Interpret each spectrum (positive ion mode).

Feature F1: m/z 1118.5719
strong (> 20 %) at m/z 435.3249 [C30H43O2+].
weak (≤ 20 %) at m/z 85.0287 [C4H5O2+], 95.0860 [C7H11+], 97.0284 [C5H5O2+], 109.0285 [C6H5O2+], 109.1014 [C8H13+], 127.0388 [C6H7O3+], 145.0494 [C6H9O4+], 169.0490 [C8H9O4+], 175.1478 [C13H19+], 177.1637 [C13H21+], 187.0601 [C8H11O5+], 187.1476 [C14H19+], 201.1636 [C15H21+], 213.1625, 215.1793 [C16H23+], 229.1950 [C17H25+], 247.0810 [C10H15O7+], 253.1941 [C19H25+], 407.3328 [C29H43O+], 417.3152 [C30H41O+], 453.3354 [C30H45O3+].
Interpretation: Likely formula C54H84O23 ([M+NH4]+, ion C54H88NO23+). Confidence 0.95. Retention 6.1 min.

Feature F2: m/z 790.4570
strong (> 20 %) at m/z 253.1945 [C19H25+], 271.2051 [C19H27O+], 289.2156 [C19H29O2+], 395.2937 [C27H39O2+], 413.3042 [C27H41O3+], 431.3145 [C27H43O4+], 451.2682 [C25H39O7+].
weak (≤ 20 %) at m/z 85.0288 [C4H5O2+], 85.0652 [C5H9O+], 127.0389 [C6H7O3+], 141.0909, 145.0492 [C6H9O4+], 163.0595 [C6H11O5+], 255.2101 [C19H27+], 273.2208 [C19H29O+], 281.2251, 299.2366 [C21H31O+], 377.2838 [C27H37O+], 433.2573 [C25H37O6+], 593.3667 [C33H53O9+], 613.3212 [C31H49O12+], 755.4194 [C39H63O14+ (loss of H2O + NH3)].
Interpretation: Likely formula C39H64O15 ([M+NH4]+, ion C39H68NO15+). Likely class: Steroids and steroid derivatives. Confidence 1.00. Retention 5.8 min.

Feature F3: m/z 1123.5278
strong (> 20 %) at m/z 347.0939 [C12H20NaO10+], 799.4227 [C42H64NaO13+], 1123.5266 [precursor].
weak (≤ 20 %) at m/z 165.8433, 180.8545, 337.0194 [C14H9O10+], 347.1342 [C15H23O9+], 739.4009 [C40H60NaO11+], 745.7424, 905.4496, 1060.4480, 1063.5084 [C52H80NaO21+ (loss of C2H4O2)].
Interpretation: Ion formula C54H84NaO23+; adduct and structure open. Likely class: Prenol lipids. Confidence 0.94. Retention 6.0 min.

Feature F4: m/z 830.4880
strong (> 20 %) at m/z 85.0288 [C4H5O2+], 145.0493 [C6H9O4+], 423.3249 [C29H43O2+], 435.3250 [C30H43O2+], 453.3354 [C30H45O3+].
weak (≤ 20 %) at m/z 95.0858 [C7H11+], 97.0288 [C5H5O2+], 127.0388 [C6H7O3+], 141.0903 [C8H13O2+], 149.1323 [C11H17+], 161.1322 [C12H17+], 163.0601 [C6H11O5+], 179.1427 [C12H19O+], 187.1477 [C14H19+], 215.1788 [C16H23+], 221.1537 [C14H21O2+], 253.1939, 259.2053 [C18H27O+], 313.2159 [C21H29O2+], 339.2314 [C23H31O2+], 441.3336, 471.3463 [C30H47O4+].
Interpretation: Likely formula C42H68O15 ([M+NH4]+, ion C42H72NO15+). Confidence 0.97. Retention 6.1 min.

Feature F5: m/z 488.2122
strong (> 20 %) at m/z 85.0288 [C4H5O2+], 105.0184 [C3H5O4+], 121.0648 [C8H9O+], 127.0389 [C6H7O3+], 145.0493 [C6H9O4+], 163.0751 [C10H11O2+].
weak (≤ 20 %) at m/z 69.0341, 87.0080 [C3H3O3+], 97.0286 [C5H5O2+], 99.0443 [C5H7O2+], 109.0285 [C6H5O2+], 145.0644 [C10H9O+], 159.0286 [C6H7O5+], 187.0750 [C12H11O2+], 231.0495 [C9H11O7+], 369.1176 [C17H21O9+].
Interpretation: Likely formula C22H30O11 ([M+NH4]+, ion C22H34NO11+). Confidence 0.97. Retention 6.1 min.

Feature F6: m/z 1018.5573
strong (> 20 %) at m/z 85.0288 [C4H5O2+], 145.0493 [C6H9O4+], 205.0705 [C8H13O6+], 437.3412 [C30H45O2+].
weak (≤ 20 %) at m/z 71.9158, 95.0862 [C7H11+], 97.0288 [C5H5O2+], 109.1013 [C8H13+], 126.1189, 127.0390 [C6H7O3+], 147.1158, 175.1474 [C13H19+], 189.1625, 201.1640 [C15H21+], 203.1789 [C15H23+], 312.1997, 336.9523 [C5H5O17+], 336.9856, 455.3503 [C30H47O3+], 745.6234.
Interpretation: Likely formula C50H80O20 ([M+NH4]+, ion C50H84NO20+). Likely class: Prenol lipids. Confidence 0.99. Retention 6.0 min.
Structure candidates for C50H80O20 [M+NH4]+, most likely first: CC(=O)OCC1OC(OC2CCC3(C)C(CCC4(C)C3CC=C3C5CC(C)(C)CCC5(C(=O)OC5OC(CO)C(O)C(O)C5O)C(O)CC34C)C2(C)C)C(OC2OC(CO)C(O)C(O)C2O)C(O)C1O (in silico) 5%; CC(=O)OCC1OC(OC(=O)C23CCC(C)(C)CC2C2=CCC4C5(C)CCC(OC6OC(COC7OC(CO)C(O)C(O)C7O)C(O)C(O)C6O)C(C)(C)C5CCC4(C)C2(C)CC3O)C(O)C(O)C1O (in silico) 5%; CC(=O)OCC1OC(OC2CCC3(C)C(CCC4(C)C3CC=C3C5CC(C)(C)CCC5(C(=O)OC5OC(COC6OC(CO)C(O)C(O)C6O)C(O)C(O)C5O)C(O)CC34C)C2(C)C)C(O)C(O)C1O (in silico) 5%; CC(=O)OCC1OC(OC(=O)C23CCC(C)(C)CC2C2=CCC4C5(C)CCC(OC6OC(CO)C(O)C(O)C6O)C(C)(C)C5CCC4(C)C2(C)CC3O)C(OC2OC(CO)C(O)C(O)C2O)C(O)C1O (in silico) 3%; none of these 82%

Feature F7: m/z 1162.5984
strong (> 20 %) at m/z 85.0288 [C4H5O2+], 103.0392 [C4H7O3+], 127.0389 [C6H7O3+], 145.0493 [C6H9O4+], 163.0598 [C6H11O5+], 271.0807 [C12H15O7+], 289.0912 [C12H17O8+], 307.1017 [C12H19O9+], 437.3405 [C30H45O2+].
weak (≤ 20 %) at m/z 97.0287 [C5H5O2+], 99.0443 [C5H7O2+], 109.0284 [C6H5O2+], 169.0491 [C8H9O4+], 187.0598 [C8H11O5+], 187.1477 [C14H19+], 189.1636 [C14H21+], 203.1795 [C15H23+], 205.0700 [C8H13O6+], 253.0700 [C12H13O6+], 409.3456, 433.1334, 455.3539 [C30H47O3+].
Interpretation: Likely formula C56H88O24 ([M+NH4]+, ion C56H92NO24+). Likely class: Prenol lipids. Confidence 0.98. Retention 6.1 min.

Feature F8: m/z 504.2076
strong (> 20 %) at m/z 85.0288 [C4H5O2+], 127.0389 [C6H7O3+], 137.0596 [C8H9O2+], 145.0492 [C6H9O4+].
weak (≤ 20 %) at m/z 69.0340, 87.0079, 97.0286 [C5H5O2+], 105.0182 [C3H5O4+], 109.0286 [C6H5O2+], 159.0288 [C6H7O5+], 179.0701 [C10H11O3+], 231.0494 [C9H11O7+], 245.0798 [C14H13O4+], 337.0150, 337.0508.
Interpretation: Likely formula C22H30O12 ([M+NH4]+, ion C22H34NO12+). Confidence 0.98. Retention 5.9 min.

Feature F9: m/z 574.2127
strong (> 20 %) at m/z 85.0288 [C4H5O2+], 105.0182 [C3H5O4+], 109.0285 [C6H5O2+], 127.0390 [C6H7O3+], 145.0491 [C6H9O4+], 231.0496 [C9H11O7+].
weak (≤ 20 %) at m/z 54.9638, 69.0342 [C4H5O+], 97.0289 [C5H5O2+], 99.0441 [C5H7O2+], 159.0284 [C6H7O5+], 163.0600 [C6H11O5+], 213.0392 [C9H9O6+], 256.3213, 291.2516, 336.9955, 337.0298, 468.4145, 550.6304.
Interpretation: Likely formula C25H32O14 ([M+NH4]+, ion C25H36NO14+). Confidence 0.96. Retention 5.9 min.

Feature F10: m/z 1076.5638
strong (> 20 %) at m/z 85.0289 [C4H5O2+], 109.0286 [C6H5O2+], 127.0388 [C6H7O3+], 187.0599 [C8H11O5+], 205.0703 [C8H13O6+], 336.9566, 435.3251 [C30H43O2+], 453.3360 [C30H45O3+].
weak (≤ 20 %) at m/z 81.0341 [C5H5O+], 95.0856 [C7H11+], 97.0289 [C5H5O2+], 127.0309, 145.0492 [C6H9O4+], 169.0496 [C8H9O4+], 215.1804 [C16H23+], 229.1945 [C17H25+], 294.7513, 336.9151 [C4HO18+], 573.2288, 683.1127, 745.7540, 813.1614.
Interpretation: Ion formula C52H86NO22+; adduct and structure open. Confidence 0.99. Retention 6.0 min.

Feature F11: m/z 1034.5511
strong (> 20 %) at m/z 85.0288 [C4H5O2+], 127.0388 [C6H7O3+], 145.0493 [C6H9O4+], 163.0597 [C6H11O5+], 435.3249 [C30H43O2+], 453.3354 [C30H45O3+].
weak (≤ 20 %) at m/z 95.0858 [C7H11+], 97.0286 [C5H5O2+], 159.1170 [C12H15+], 161.1320 [C12H17+], 175.1483 [C13H19+], 187.1476 [C14H19+], 199.1473 [C15H19+], 201.1633 [C15H21+], 213.1640 [C16H21+], 215.1798 [C16H23+], 221.1529 [C14H21O2+], 229.1944 [C17H25+], 247.1686 [C16H23O2+], 325.1114 [C22H15NO2+•], 407.3328 [C29H43O+], 417.3149 [C30H41O+].
Interpretation: Likely formula C50H80O21 ([M+NH4]+, ion C50H84NO21+). Confidence 0.99. Retention 6.0 min.

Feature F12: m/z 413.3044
strong (> 20 %) at m/z 85.0652 [C5H9O+], 253.1945 [C19H25+], 271.2050 [C19H27O+], 299.2363 [C21H31O+], 395.2937 [C27H39O2+ (loss of H2O)], 413.3044 [precursor].
weak (≤ 20 %) at m/z 67.0549, 81.0703, 125.0961 [C8H13O+], 141.0908 [C8H13O2+], 143.0854 [C11H11+], 145.1008, 147.1165 [C11H15+], 159.1167 [C12H15+], 161.1319, 171.1166, 173.1325, 255.2102 [C19H27+], 269.1899, 273.2204 [C19H29O+], 281.2260 [C21H29+], 377.2833 [C27H37O+ (loss of 2 H2O)].
Interpretation: Ion formula C27H41O3+; adduct and structure open. Likely class: Steroids and steroid derivatives. Confidence 0.99. Retention 5.8 min.

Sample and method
Species: Hechtia texensis
Acquired on: Orbitrap Fusion
Material: stem
Setting: botanical garden, adult live plants
Data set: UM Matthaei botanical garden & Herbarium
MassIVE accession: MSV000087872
